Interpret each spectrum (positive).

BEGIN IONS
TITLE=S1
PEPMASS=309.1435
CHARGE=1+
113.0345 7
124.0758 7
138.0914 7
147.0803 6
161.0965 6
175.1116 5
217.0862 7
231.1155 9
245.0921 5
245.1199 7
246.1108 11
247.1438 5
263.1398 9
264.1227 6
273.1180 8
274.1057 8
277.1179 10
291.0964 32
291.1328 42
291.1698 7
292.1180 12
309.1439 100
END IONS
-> The ion is C15H21N2O5+. (p = 0.99). Observed at 3.3 min.
Annotated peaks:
  309.1439: precursor
  292.1180: C15H18NO5+ (loss of NH3)
  291.1328: C15H19N2O4+ (loss of H2O)
  277.1179: C14H17N2O4+ (loss of CH4O)
  264.1227: C14H18NO4+ (loss of CH3NO)
  263.1398: C14H19N2O3+ (loss of CH2O2)
  247.1438: C14H19N2O2+ (loss of CH2O3)
  245.0921: C13H13N2O3+ (loss of C2H8O2)
  217.0862: C13H13O3+ (loss of C2H8N2O2)
  175.1116: C12H15O+
  161.0965: C11H13O+
  147.0803: C10H11O+
  138.0914: C8H12NO+
  124.0758: C7H10NO+
  113.0345: C4H5N2O2+

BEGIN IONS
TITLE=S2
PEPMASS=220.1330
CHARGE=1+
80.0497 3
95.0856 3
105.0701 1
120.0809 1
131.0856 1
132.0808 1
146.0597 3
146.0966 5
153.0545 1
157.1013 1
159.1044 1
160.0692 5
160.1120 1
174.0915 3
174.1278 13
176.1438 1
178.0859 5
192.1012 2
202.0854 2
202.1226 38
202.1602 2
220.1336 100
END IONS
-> The ion is C13H18NO2+. (p = 0.98). Observed at 3.3 min.
Annotated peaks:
  220.1336: precursor
  202.1226: C13H16NO+ (loss of H2O)
  192.1012: C11H14NO2+ (loss of C2H4)
  178.0859: C10H12NO2+ (loss of C3H6)
  174.1278: C12H16N+ (loss of CH2O2)
  174.0915: C11H12NO+ (loss of C2H6O)
  146.0966: C10H12N+ (loss of C3H6O2)
  146.0597: C9H8NO+ (loss of C4H10O)
  95.0856: C7H11+
  80.0497: C5H6N+

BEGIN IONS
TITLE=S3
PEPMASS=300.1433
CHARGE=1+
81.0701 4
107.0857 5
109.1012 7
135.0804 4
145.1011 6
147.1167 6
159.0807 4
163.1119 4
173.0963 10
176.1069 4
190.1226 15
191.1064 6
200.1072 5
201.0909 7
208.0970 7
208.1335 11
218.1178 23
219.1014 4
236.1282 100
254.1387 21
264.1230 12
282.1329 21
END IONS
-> Ion C14H22NO6+, likely [M+H]+ of C14H21NO6; structure open. (p = 0.81). Observed at 3.3 min.
Annotated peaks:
  282.1329: C14H20NO5+ (loss of H2O)
  264.1230: C14H18NO4+ (loss of 2 H2O)
  254.1387: C13H20NO4+ (loss of CH2O2)
  236.1282: C13H18NO3+ (loss of CH2O2 + H2O)
  219.1014: C13H15O3+ (loss of CH7NO3)
  218.1178: C13H16NO2+ (loss of CH6O4)
  208.1335: C12H18NO2+ (loss of C2H4O4)
  208.0970: C11H14NO3+ (loss of C3H8O3)
  201.0909: C13H13O2+ (loss of CH9NO4)
  200.1072: C13H14NO+
  191.1064: C12H15O2+
  190.1226: C12H16NO+
  176.1069: C11H14NO+
  173.0963: C12H13O+
  163.1119: C11H15O+
  147.1167: C11H15+
  135.0804: C9H11O+
  109.1012: C8H13+
  107.0857: C8H11+
  81.0701: C6H9+

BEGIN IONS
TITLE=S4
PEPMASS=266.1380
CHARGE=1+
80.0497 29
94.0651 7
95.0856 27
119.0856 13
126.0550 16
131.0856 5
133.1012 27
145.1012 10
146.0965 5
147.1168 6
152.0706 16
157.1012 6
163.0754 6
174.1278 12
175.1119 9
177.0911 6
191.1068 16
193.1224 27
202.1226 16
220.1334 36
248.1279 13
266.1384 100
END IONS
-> Level 3: related to the [M+H]+ ion of 3-Pyrrolidineacetic acid, 2-carboxy-4-[(1Z,3E,5R)-5-carboxy-1-methyl-1,3-hexadien-1-yl]-, (2S,3S,4S)-, CC(=CC=CC(C)C(=O)O)C1CNC(C(=O)O)C1CC(=O)O, with -CH2O2 (-46.0055 Da). That gives C14H19NO4 ([M+H]+). The link is tentative. Observed at 3.4 min.
Annotated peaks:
  266.1384: precursor
  248.1279: C14H18NO3+ (loss of H2O)
  220.1334: C13H18NO2+ (loss of CH2O2)
  202.1226: C13H16NO+ (loss of CH2O2 + H2O)
  193.1224: C12H17O2+ (loss of C2H3NO2)
  191.1068: C12H15O2+ (loss of C2H5NO2)
  175.1119: C12H15O+ (loss of C2H5NO3)
  174.1278: C12H16N+ (loss of C2H4O4)
  157.1012: C12H13+
  152.0706: C8H10NO2+
  147.1168: C11H15+
  146.0965: C10H12N+
  131.0856: C10H11+
  126.0550: C6H8NO2+
  119.0856: C9H11+
  95.0856: C7H11+
  94.0651: C6H8N+
  80.0497: C5H6N+

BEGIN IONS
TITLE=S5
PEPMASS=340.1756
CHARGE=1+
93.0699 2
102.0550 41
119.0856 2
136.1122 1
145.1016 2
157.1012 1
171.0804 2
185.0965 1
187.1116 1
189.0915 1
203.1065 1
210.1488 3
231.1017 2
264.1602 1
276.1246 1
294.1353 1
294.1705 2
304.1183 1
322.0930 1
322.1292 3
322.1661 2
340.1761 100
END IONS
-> Ion formula probably C17H26NO6+. This ion alone may not settle the call. (p = 0.59). Observed at 3.4 min.
Annotated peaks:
  340.1761: precursor
  322.1661: C17H24NO5+ (loss of H2O)
  294.1705: C16H24NO4+ (loss of CH2O2)
  231.1017: C14H15O3+
  210.1488: C12H20NO2+
  102.0550: C4H8NO2+
  93.0699: C7H9+

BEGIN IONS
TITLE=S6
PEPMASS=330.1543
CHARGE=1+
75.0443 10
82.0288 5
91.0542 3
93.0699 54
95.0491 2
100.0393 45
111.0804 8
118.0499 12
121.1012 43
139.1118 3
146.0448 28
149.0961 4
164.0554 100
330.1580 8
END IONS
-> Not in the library, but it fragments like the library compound (CC(=CCNC(CCC(=O)O)C(=O)O)CCC=C(C)C(=O)O) offset by +15.9949 = +O. So [M+H]+ of C15H23NO7. Probably an extra oxygen (hydroxylated or oxidized form); the site is not known. Observed at 3.5 min.
Annotated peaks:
  330.1580: precursor
  164.0554: C5H10NO5+
  149.0961: C10H13O+
  146.0448: C5H8NO4+
  139.1118: C9H15O+
  121.1012: C9H13+
  118.0499: C4H8NO3+
  111.0804: C7H11O+
  100.0393: C4H6NO2+
  95.0491: C6H7O+
  93.0699: C7H9+
  91.0542: C7H7+
  75.0443: C3H7O2+

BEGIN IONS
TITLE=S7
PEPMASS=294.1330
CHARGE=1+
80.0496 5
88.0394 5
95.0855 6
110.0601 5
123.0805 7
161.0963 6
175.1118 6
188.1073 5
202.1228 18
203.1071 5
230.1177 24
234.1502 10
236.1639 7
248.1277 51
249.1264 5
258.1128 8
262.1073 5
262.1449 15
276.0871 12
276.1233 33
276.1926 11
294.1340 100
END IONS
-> The ion is C15H20NO5+. (p = 0.99). Observed at 3.5 min.
Annotated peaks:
  294.1340: precursor
  276.1233: C15H18NO4+ (loss of H2O)
  262.1073: C14H16NO4+ (loss of CH4O)
  258.1128: C15H16NO3+ (loss of 2 H2O)
  248.1277: C14H18NO3+ (loss of CH2O2)
  230.1177: C14H16NO2+ (loss of CH2O2 + H2O)
  203.1071: C13H15O2+ (loss of C2H5NO3)
  202.1228: C13H16NO+ (loss of C2H4O4)
  188.1073: C12H14NO+
  175.1118: C12H15O+
  161.0963: C11H13O+
  123.0805: C8H11O+
  110.0601: C6H8NO+
  95.0855: C7H11+
  88.0394: C3H6NO2+
  80.0496: C5H6N+

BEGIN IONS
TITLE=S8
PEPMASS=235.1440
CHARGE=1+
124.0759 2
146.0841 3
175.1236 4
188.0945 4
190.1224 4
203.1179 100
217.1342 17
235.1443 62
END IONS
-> Ion C13H19N2O2+, likely [M+H]+ of C13H18N2O2; structure open. (p = 0.74). Observed at 3.5 min.
Annotated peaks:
  235.1443: precursor
  217.1342: C13H17N2O+ (loss of H2O)
  203.1179: C12H15N2O+ (loss of CH4O)

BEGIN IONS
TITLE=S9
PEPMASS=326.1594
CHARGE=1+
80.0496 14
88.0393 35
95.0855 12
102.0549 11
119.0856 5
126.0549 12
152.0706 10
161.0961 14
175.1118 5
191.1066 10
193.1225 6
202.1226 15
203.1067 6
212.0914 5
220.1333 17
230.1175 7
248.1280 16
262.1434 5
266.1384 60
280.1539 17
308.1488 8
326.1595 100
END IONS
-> Level 3: related to the [M+H]+ ion of 3-Pyrrolidineacetic acid, 2-carboxy-4-[(1Z,3E,5R)-5-carboxy-1-methyl-1,3-hexadien-1-yl]-, (2S,3S,4S)-, CC(=CC=CC(C)C(=O)O)C1CNC(C(=O)O)C1CC(=O)O, with +CH2 (+14.0157 Da). Likely C16H23NO6, observed as [M+H]+. Likely change: one more CH2 (methylated form or homolog). Observed at 3.5 min.
Annotated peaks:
  326.1595: precursor
  308.1488: C16H22NO5+ (loss of H2O)
  280.1539: C15H22NO4+ (loss of CH2O2)
  266.1384: C14H20NO4+ (loss of C2H4O2)
  262.1434: C15H20NO3+ (loss of CH2O2 + H2O)
  248.1280: C14H18NO3+ (loss of C2H6O3)
  230.1175: C14H16NO2+ (loss of C2H8O4)
  220.1333: C13H18NO2+
  212.0914: C10H14NO4+
  203.1067: C13H15O2+
  202.1226: C13H16NO+
  193.1225: C12H17O2+
  191.1066: C12H15O2+
  175.1118: C12H15O+
  161.0961: C11H13O+
  152.0706: C8H10NO2+
  126.0549: C6H8NO2+
  119.0856: C9H11+
  102.0549: C4H8NO2+
  95.0855: C7H11+
  88.0393: C3H6NO2+
  80.0496: C5H6N+

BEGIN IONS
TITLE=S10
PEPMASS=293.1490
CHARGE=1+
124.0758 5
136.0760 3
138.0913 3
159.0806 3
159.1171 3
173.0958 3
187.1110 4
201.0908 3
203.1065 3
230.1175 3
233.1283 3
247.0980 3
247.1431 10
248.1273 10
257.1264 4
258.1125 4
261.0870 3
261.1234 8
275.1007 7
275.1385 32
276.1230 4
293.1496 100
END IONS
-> Ion C15H21N2O4+, likely [M+H]+ of C15H20N2O4; structure open. (p = 0.75). Observed at 3.5 min.
Annotated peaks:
  293.1496: precursor
  276.1230: C15H18NO4+ (loss of NH3)
  275.1385: C15H19N2O3+ (loss of H2O)
  261.1234: C14H17N2O3+ (loss of CH4O)
  258.1125: C15H16NO3+ (loss of H2O + NH3)
  248.1273: C14H18NO3+ (loss of CH3NO)
  247.1431: C14H19N2O2+ (loss of CH2O2)
  233.1283: C13H17N2O2+ (loss of C2H4O2)
  230.1175: C14H16NO2+ (loss of CH5NO2)
  203.1065: C13H15O2+ (loss of C2H6N2O2)
  201.0908: C13H13O2+ (loss of C2H8N2O2)
  187.1110: C13H15O+
  173.0958: C12H13O+
  159.1171: C12H15+
  159.0806: C11H11O+
  138.0913: C8H12NO+
  136.0760: C8H10NO+
  124.0758: C7H10NO+
Ranked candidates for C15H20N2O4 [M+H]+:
  0.06 Bripiodionen, CC(C)C1OC(=C2C(=O)C(CC(N)=O)N=C2O)C=CC1C
  0.05 Epiderstatin, CC1CC(C)C(O)=NC1=CC(=O)CC1CC(=O)N=C(O)C1
  0.89 something else

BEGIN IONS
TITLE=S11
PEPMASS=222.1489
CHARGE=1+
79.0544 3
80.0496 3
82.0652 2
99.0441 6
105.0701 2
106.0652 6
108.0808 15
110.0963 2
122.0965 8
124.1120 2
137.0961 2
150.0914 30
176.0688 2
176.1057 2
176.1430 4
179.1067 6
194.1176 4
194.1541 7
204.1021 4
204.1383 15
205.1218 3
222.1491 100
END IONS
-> The ion is C13H20NO2+. (p = 1.00). Observed at 3.6 min.
Annotated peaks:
  222.1491: precursor
  205.1218: C13H17O2+ (loss of NH3)
  204.1383: C13H18NO+ (loss of H2O)
  194.1541: C12H20NO+ (loss of CO)
  194.1176: C11H16NO2+ (loss of C2H4)
  179.1067: C11H15O2+ (loss of C2H5N)
  176.1430: C12H18N+ (loss of CH2O2)
  150.0914: C9H12NO+ (loss of C4H8O)
  137.0961: C9H13O+ (loss of C4H7NO)
  124.1120: C8H14N+ (loss of C5H6O2)
  122.0965: C8H12N+
  110.0963: C7H12N+
  108.0808: C7H10N+
  106.0652: C7H8N+
  105.0701: C8H9+
  99.0441: C5H7O2+
  82.0652: C5H8N+
  80.0496: C5H6N+
  79.0544: C6H7+

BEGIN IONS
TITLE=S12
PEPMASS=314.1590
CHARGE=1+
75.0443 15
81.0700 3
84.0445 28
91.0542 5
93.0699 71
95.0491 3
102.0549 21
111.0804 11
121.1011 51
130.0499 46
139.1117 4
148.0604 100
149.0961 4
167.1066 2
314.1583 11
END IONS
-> C15H23NO6, [M+H]+, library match (level 2). SMILES CC(=CCNC(CCC(=O)O)C(=O)O)CCC=C(C)C(=O)O. Observed at 3.6 min.
Annotated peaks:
  314.1583: precursor
  167.1066: C10H15O2+
  149.0961: C10H13O+
  148.0604: C5H10NO4+
  139.1117: C9H15O+
  130.0499: C5H8NO3+
  121.1011: C9H13+
  111.0804: C7H11O+
  102.0549: C4H8NO2+
  95.0491: C6H7O+
  93.0699: C7H9+
  91.0542: C7H7+
  84.0445: C4H6NO+
  81.0700: C6H9+
  75.0443: C3H7O2+

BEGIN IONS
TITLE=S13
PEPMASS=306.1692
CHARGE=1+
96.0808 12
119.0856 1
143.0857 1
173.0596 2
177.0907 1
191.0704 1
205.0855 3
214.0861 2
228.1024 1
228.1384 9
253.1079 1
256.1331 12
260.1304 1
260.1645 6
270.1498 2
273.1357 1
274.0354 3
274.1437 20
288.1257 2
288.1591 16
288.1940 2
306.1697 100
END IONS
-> Ion C17H24NO4+, likely [M+H]+ of C17H23NO4; structure open. (p = 0.89). Observed at 3.7 min.
Annotated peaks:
  306.1697: precursor
  288.1591: C17H22NO3+ (loss of H2O)
  274.1437: C16H20NO3+ (loss of CH4O)
  270.1498: C17H20NO2+ (loss of 2 H2O)
  260.1645: C16H22NO2+ (loss of CH2O2)
  256.1331: C16H18NO2+ (loss of CH6O2)
  228.1384: C15H18NO+ (loss of C2H6O3)
  228.1024: C14H14NO2+ (loss of C3H10O2)
  205.0855: C12H13O3+
  191.0704: C11H11O3+
  177.0907: C11H13O2+
  173.0596: C11H9O2+
  143.0857: C11H11+
  119.0856: C9H11+
  96.0808: C6H10N+

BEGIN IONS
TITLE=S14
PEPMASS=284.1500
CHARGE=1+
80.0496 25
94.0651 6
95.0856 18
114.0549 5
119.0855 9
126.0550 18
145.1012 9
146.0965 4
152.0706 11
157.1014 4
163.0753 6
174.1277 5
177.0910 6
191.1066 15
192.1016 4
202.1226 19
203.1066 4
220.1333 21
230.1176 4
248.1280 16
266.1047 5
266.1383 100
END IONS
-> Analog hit: 3-Pyrrolidineacetic acid, 2-carboxy-4-[(1Z,3E,5R)-5-carboxy-1-methyl-1,3-hexadien-1-yl]-, (2S,3S,4S)- | CC(=CC=CC(C)C(=O)O)C1CNC(C(=O)O)C1CC(=O)O | [M+H]+ | delta -27.9949 | -CO. That gives C14H21NO5 ([M+H]+). The formula is firmer than the structure. Observed at 3.7 min.
Annotated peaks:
  266.1383: C14H20NO4+ (loss of H2O)
  248.1280: C14H18NO3+ (loss of 2 H2O)
  230.1176: C14H16NO2+ (loss of 3 H2O)
  220.1333: C13H18NO2+ (loss of CH2O2 + H2O)
  203.1066: C13H15O2+ (loss of CH7NO3)
  202.1226: C13H16NO+ (loss of CH6O4)
  192.1016: C11H14NO2+ (loss of C3H8O3)
  191.1066: C12H15O2+ (loss of C2H7NO3)
  177.0910: C11H13O2+
  174.1277: C12H16N+
  163.0753: C10H11O2+
  157.1014: C12H13+
  152.0706: C8H10NO2+
  146.0965: C10H12N+
  126.0550: C6H8NO2+
  119.0855: C9H11+
  95.0856: C7H11+
  94.0651: C6H8N+
  80.0496: C5H6N+

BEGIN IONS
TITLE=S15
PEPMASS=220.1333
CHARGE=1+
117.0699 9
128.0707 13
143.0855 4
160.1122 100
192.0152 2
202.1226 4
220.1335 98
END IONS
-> The ion is C13H18NO2+. (p = 0.99). Observed at 3.7 min.
Annotated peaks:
  220.1335: precursor
  202.1226: C13H16NO+ (loss of H2O)
  160.1122: C11H14N+ (loss of C2H4O2)
  143.0855: C11H11+ (loss of C2H7NO2)
  128.0707: C6H10NO2+ (loss of C7H8)
  117.0699: C9H9+

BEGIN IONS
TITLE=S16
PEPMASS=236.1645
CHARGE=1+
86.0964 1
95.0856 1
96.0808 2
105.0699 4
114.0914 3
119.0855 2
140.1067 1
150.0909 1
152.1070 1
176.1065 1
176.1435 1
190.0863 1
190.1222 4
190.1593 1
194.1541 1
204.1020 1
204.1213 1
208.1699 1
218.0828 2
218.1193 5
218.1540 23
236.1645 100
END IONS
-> The ion is C14H22NO2+. (p = 1.00). Observed at 3.8 min.
Annotated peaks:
  236.1645: precursor
  218.1540: C14H20NO+ (loss of H2O)
  208.1699: C13H22NO+ (loss of CO)
  194.1541: C12H20NO+ (loss of C2H2O)
  190.1593: C13H20N+ (loss of CH2O2)
  190.1222: C12H16NO+ (loss of C2H6O)
  176.1435: C12H18N+ (loss of C2H4O2)
  152.1070: C9H14NO+ (loss of C5H8O)
  140.1067: C8H14NO+ (loss of C6H8O)
  119.0855: C9H11+
  114.0914: C6H12NO+
  105.0699: C8H9+
  96.0808: C6H10N+
  95.0856: C7H11+
  86.0964: C5H12N+

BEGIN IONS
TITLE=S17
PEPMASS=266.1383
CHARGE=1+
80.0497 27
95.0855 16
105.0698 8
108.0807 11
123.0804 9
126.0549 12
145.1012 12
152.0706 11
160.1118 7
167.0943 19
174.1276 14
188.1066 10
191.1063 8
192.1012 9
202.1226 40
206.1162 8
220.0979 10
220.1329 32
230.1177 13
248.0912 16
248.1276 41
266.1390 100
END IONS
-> The ion is C14H20NO4+. (p = 0.99). Observed at 3.8 min.
Annotated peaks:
  266.1390: precursor
  248.1276: C14H18NO3+ (loss of H2O)
  230.1177: C14H16NO2+ (loss of 2 H2O)
  220.1329: C13H18NO2+ (loss of CH2O2)
  220.0979: C12H14NO3+ (loss of C2H6O)
  202.1226: C13H16NO+ (loss of CH2O2 + H2O)
  192.1012: C11H14NO2+ (loss of C3H6O2)
  191.1063: C12H15O2+ (loss of C2H5NO2)
  188.1066: C12H14NO+ (loss of C2H6O3)
  174.1276: C12H16N+ (loss of C2H4O4)
  167.0943: C9H13NO2+•
  160.1118: C11H14N+
  152.0706: C8H10NO2+
  126.0549: C6H8NO2+
  123.0804: C8H11O+
  108.0807: C7H10N+
  105.0698: C8H9+
  95.0855: C7H11+
  80.0497: C5H6N+

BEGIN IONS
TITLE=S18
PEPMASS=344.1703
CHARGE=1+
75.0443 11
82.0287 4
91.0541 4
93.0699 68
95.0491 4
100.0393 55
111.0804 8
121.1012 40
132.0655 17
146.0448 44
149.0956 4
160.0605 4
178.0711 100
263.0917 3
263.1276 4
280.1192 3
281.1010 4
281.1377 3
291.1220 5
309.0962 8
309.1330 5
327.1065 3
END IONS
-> Ion C16H26NO7+, likely [M+H]+ of C16H25NO7; structure open. (p = 0.95). Observed at 3.9 min.
Annotated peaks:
  309.1330: C16H21O6+ (loss of H2O + NH3)
  291.1220: C16H19O5+ (loss of 2 H2O + NH3)
  178.0711: C6H12NO5+
  149.0956: C10H13O+
  146.0448: C5H8NO4+
  132.0655: C5H10NO3+
  121.1012: C9H13+
  111.0804: C7H11O+
  100.0393: C4H6NO2+
  93.0699: C7H9+
  82.0287: C4H4NO+
  75.0443: C3H7O2+
Ranked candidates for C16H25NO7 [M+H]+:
  0.11 COC(=O)CC(O)C(NCC=C(C)CCC=C(C)C(=O)O)C(=O)O (in silico)
  0.89 something else

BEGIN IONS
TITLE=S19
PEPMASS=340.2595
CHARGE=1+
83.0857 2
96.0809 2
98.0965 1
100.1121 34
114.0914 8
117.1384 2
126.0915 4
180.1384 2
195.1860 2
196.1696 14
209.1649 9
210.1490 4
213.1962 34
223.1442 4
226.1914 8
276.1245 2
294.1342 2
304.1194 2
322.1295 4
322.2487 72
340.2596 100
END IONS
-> Ion C18H34N3O3+, likely [M+H]+ of C18H33N3O3; structure open. Class: Lactams. (p = 0.92). Observed at 3.9 min.
Annotated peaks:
  340.2596: precursor
  322.2487: C18H32N3O2+ (loss of H2O)
  226.1914: C12H24N3O+
  223.1442: C12H19N2O2+
  213.1962: C12H25N2O+
  210.1490: C12H20NO2+
  209.1649: C12H21N2O+
  196.1696: C12H22NO+
  126.0915: C7H12NO+
  114.0914: C6H12NO+
  100.1121: C6H14N+
Ranked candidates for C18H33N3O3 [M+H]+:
  0.17 O=C1CCCCCNC(=O)CCCCC(=O)NCCCCCCN1 (in silico)
  0.12 O=C1CCCCCNC(=O)CCCCCNC(=O)CCCCCN1
  0.71 something else

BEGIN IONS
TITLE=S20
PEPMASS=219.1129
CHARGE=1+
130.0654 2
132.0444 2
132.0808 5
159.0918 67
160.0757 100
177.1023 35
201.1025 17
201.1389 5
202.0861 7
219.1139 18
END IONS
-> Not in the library, but it fragments like C5:0 Serotonin (CCCCC(=O)NCCc1c[nH]c2ccc(O)cc12) offset by -42.0470 = -C3H6. Likely C12H14N2O2, observed as [M+H]+. The scaffold is a hypothesis. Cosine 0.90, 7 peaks. Observed at 3.9 min.
Annotated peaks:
  219.1139: precursor
  202.0861: C12H12NO2+ (loss of NH3)
  201.1025: C12H13N2O+ (loss of H2O)
  177.1023: C10H13N2O+ (loss of C2H2O)
  160.0757: C10H10NO+ (loss of C2H5NO)
  159.0918: C10H11N2+ (loss of C2H4O2)
  132.0808: C9H10N+ (loss of C3H5NO2)
  132.0444: C8H6NO+ (loss of C4H9NO)

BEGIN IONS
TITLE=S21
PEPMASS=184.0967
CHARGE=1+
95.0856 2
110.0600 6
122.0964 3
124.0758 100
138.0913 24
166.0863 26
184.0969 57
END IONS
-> Ion C9H14NO3+, likely [M+H]+ of C9H13NO3; structure open. (p = 0.91). Observed at 4.0 min.
Annotated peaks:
  184.0969: precursor
  166.0863: C9H12NO2+ (loss of H2O)
  138.0913: C8H12NO+ (loss of CH2O2)
  124.0758: C7H10NO+ (loss of C2H4O2)
  110.0600: C6H8NO+ (loss of C3H6O2)
Ranked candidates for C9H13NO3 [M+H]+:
  0.07 CC1(C)OC(=O)C2C(=O)NCCC21
  0.04 O=C(O)CC12CCCN1C(=O)CC2 (in silico)
  0.89 something else

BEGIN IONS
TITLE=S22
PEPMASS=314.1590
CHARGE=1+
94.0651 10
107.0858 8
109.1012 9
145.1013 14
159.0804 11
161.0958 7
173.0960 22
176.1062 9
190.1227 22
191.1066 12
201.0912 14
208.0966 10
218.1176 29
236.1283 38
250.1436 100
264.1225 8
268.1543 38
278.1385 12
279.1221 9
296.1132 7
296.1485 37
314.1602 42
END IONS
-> Ion C15H24NO6+, likely [M+H]+ of C15H23NO6; structure open. (p = 0.96). Observed at 4.0 min.
Annotated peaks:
  314.1602: precursor
  296.1485: C15H22NO5+ (loss of H2O)
  279.1221: C15H19O5+ (loss of H2O + NH3)
  278.1385: C15H20NO4+ (loss of 2 H2O)
  268.1543: C14H22NO4+ (loss of CH2O2)
  264.1225: C14H18NO4+ (loss of CH6O2)
  250.1436: C14H20NO3+ (loss of CH2O2 + H2O)
  236.1283: C13H18NO3+ (loss of C2H6O3)
  218.1176: C13H16NO2+ (loss of C2H8O4)
  208.0966: C11H14NO3+
  201.0912: C13H13O2+
  191.1066: C12H15O2+
  190.1227: C12H16NO+
  176.1062: C11H14NO+
  173.0960: C12H13O+
  161.0958: C11H13O+
  159.0804: C11H11O+
  109.1012: C8H13+
  107.0858: C8H11+
  94.0651: C6H8N+

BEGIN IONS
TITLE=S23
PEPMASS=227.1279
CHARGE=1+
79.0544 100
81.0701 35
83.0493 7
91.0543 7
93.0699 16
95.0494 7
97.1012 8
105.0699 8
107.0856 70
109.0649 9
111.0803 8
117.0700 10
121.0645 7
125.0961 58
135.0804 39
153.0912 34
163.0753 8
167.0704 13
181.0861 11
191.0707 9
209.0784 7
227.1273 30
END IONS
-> The ion is C12H19O4+. (p = 1.00). Observed at 4.1 min.
Annotated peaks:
  227.1273: precursor
  181.0861: C10H13O3+ (loss of C2H6O)
  167.0704: C9H11O3+ (loss of C3H8O)
  163.0753: C10H11O2+ (loss of C2H8O2)
  153.0912: C9H13O2+ (loss of C3H6O2)
  135.0804: C9H11O+ (loss of C3H8O3)
  125.0961: C8H13O+
  121.0645: C8H9O+
  117.0700: C9H9+
  111.0803: C7H11O+
  109.0649: C7H9O+
  107.0856: C8H11+
  105.0699: C8H9+
  97.1012: C7H13+
  95.0494: C6H7O+
  93.0699: C7H9+
  91.0543: C7H7+
  83.0493: C5H7O+
  81.0701: C6H9+
  79.0544: C6H7+

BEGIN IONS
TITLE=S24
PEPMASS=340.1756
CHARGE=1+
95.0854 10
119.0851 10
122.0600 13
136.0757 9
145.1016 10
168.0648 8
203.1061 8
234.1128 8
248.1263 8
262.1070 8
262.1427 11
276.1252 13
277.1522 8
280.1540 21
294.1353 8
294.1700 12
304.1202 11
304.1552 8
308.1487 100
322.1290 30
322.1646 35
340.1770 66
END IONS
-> The ion is C17H26NO6+. (p = 0.98). Observed at 4.1 min.
Annotated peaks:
  340.1770: precursor
  322.1646: C17H24NO5+ (loss of H2O)
  308.1487: C16H22NO5+ (loss of CH4O)
  304.1552: C17H22NO4+ (loss of 2 H2O)
  294.1700: C16H24NO4+ (loss of CH2O2)
  280.1540: C15H22NO4+ (loss of C2H4O2)
  262.1427: C15H20NO3+ (loss of C2H6O3)
  262.1070: C14H16NO4+ (loss of C3H10O2)
  234.1128: C13H16NO3+
  203.1061: C13H15O2+
  168.0648: C8H10NO3+
  136.0757: C8H10NO+
  122.0600: C7H8NO+
  119.0851: C9H11+
  95.0854: C7H11+

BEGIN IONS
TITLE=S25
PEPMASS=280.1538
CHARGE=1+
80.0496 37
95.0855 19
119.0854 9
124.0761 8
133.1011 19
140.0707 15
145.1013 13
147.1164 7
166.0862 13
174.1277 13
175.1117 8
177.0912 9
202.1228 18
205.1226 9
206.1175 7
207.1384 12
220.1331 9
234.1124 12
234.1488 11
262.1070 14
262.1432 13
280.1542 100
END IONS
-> The ion is C15H22NO4+. (p = 0.98) Possibly an in-source product of S24. Observed at 4.1 min.
Annotated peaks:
  280.1542: precursor
  262.1432: C15H20NO3+ (loss of H2O)
  234.1488: C14H20NO2+ (loss of CH2O2)
  234.1124: C13H16NO3+ (loss of C2H6O)
  220.1331: C13H18NO2+ (loss of C2H4O2)
  207.1384: C13H19O2+ (loss of C2H3NO2)
  206.1175: C12H16NO2+ (loss of C3H6O2)
  205.1226: C13H17O2+ (loss of C2H5NO2)
  202.1228: C13H16NO+ (loss of C2H6O3)
  177.0912: C11H13O2+
  175.1117: C12H15O+
  174.1277: C12H16N+
  166.0862: C9H12NO2+
  147.1164: C11H15+
  140.0707: C7H10NO2+
  124.0761: C7H10NO+
  119.0854: C9H11+
  95.0855: C7H11+
  80.0496: C5H6N+

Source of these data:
Source given for the study: environmental samples
MS platform: Q Exactive
Material: seawater dissolved organic matter
Method: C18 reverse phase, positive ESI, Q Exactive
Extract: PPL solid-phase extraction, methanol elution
Latitude and longitude as deposited: 34.85 N, 121.58 W
Study: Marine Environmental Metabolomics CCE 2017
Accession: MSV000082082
